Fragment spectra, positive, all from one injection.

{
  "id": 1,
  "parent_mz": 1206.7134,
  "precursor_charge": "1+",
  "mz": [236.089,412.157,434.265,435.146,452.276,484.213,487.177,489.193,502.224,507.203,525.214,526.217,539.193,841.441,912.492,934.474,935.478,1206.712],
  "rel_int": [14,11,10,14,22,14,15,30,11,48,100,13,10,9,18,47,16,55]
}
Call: Unknown. tR 454 s.

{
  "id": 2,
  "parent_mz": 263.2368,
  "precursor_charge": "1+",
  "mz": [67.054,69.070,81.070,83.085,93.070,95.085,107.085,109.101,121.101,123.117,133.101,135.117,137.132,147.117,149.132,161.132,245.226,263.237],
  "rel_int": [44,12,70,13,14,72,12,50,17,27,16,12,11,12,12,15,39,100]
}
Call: Ion formula C18H31O+; adduct and structure open. (p = 1.00). tR 457 s.
Fragment ions: 263.237 C18H31O+ precursor | 245.226 C18H29+ | 161.132 C12H17+ | 149.132 C11H17+ | 147.117 C11H15+ | 137.132 C10H17+ | 135.117 C10H15+ | 133.101 C10H13+ | 123.117 C9H15+ | 109.101 C8H13+ | 107.085 C8H11+ | 95.085 C7H11+ | 93.070 C7H9+ | 83.085 C6H11+ | 81.070 C6H9+ | 69.070 C5H9+ | 67.054 C5H7+

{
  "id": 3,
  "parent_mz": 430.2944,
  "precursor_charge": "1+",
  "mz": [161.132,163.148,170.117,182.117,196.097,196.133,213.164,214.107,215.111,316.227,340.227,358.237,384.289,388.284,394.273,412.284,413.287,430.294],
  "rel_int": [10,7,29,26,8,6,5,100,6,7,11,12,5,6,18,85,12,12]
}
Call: Level 2: C26H39NO4 | [M+H]+ | c1(C(C)CC)c(O)c(C(=O)C2C3C(C)CC(C)CC3C=CC2C2(C)OC2C)c(O)n1C. tR 458 s.
Fragment ions: 430.294 C26H40NO4+ precursor | 412.284 C26H38NO3+ | 394.273 C26H36NO2+ | 388.284 C24H38NO3+ | 384.289 C25H38NO2+ | 358.237 C22H32NO3+ | 340.227 C22H30NO2+ | 316.227 C20H30NO2+ | 214.107 C10H16NO4+ | 213.164 C16H21+ | 196.133 C11H18NO2+ | 196.097 C10H14NO3+ | 182.117 C10H16NO2+ | 170.117 C9H16NO2+ | 163.148 C12H19+ | 161.132 C12H17+

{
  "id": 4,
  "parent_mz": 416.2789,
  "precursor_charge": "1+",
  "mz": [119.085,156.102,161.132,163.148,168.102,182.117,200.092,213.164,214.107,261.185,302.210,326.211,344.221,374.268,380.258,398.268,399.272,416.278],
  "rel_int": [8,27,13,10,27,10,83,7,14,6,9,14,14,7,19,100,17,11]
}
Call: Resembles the [M+H]+ spectrum of a known compound (CCC(C)c1c(O)c(C(=O)C2C3C(C)CC(C)CC3C=CC2C2(C)OC2C)c(O)n1C, m/z 430.2952); the precursor differs by -CH2. That gives C25H37NO4 ([M+H]+). Suggests one CH2 fewer (demethylated form or lower homolog). The scaffold is a hypothesis. tR 459 s.
Fragment ions: 416.278 C25H38NO4+ precursor | 398.268 C25H36NO3+ | 380.258 C25H34NO2+ | 374.268 C23H36NO3+ | 344.221 C21H30NO3+ | 326.211 C21H28NO2+ | 302.210 C19H28NO2+ | 261.185 C17H25O2+ | 214.107 C10H16NO4+ | 213.164 C16H21+ | 200.092 C9H14NO4+ | 182.117 C10H16NO2+ | 168.102 C9H14NO2+ | 163.148 C12H19+ | 161.132 C12H17+ | 156.102 C8H14NO2+ | 119.085 C9H11+

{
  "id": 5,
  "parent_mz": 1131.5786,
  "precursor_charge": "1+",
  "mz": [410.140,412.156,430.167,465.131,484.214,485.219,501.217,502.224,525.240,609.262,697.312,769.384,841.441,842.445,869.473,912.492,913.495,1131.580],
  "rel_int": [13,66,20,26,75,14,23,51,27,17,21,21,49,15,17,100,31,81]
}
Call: Unassigned. tR 459 s.

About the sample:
Sample origin: Alternaria
Acquired on: Q Exactive
Study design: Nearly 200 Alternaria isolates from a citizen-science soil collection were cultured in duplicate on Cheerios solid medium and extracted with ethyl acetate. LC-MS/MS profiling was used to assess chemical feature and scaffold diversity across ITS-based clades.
Extract: ethyl acetate
Material: fungal culture extract
Method: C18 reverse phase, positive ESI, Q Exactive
Time: 3 weeks
Dataset: Chemical and Genetic Fungal Diversity
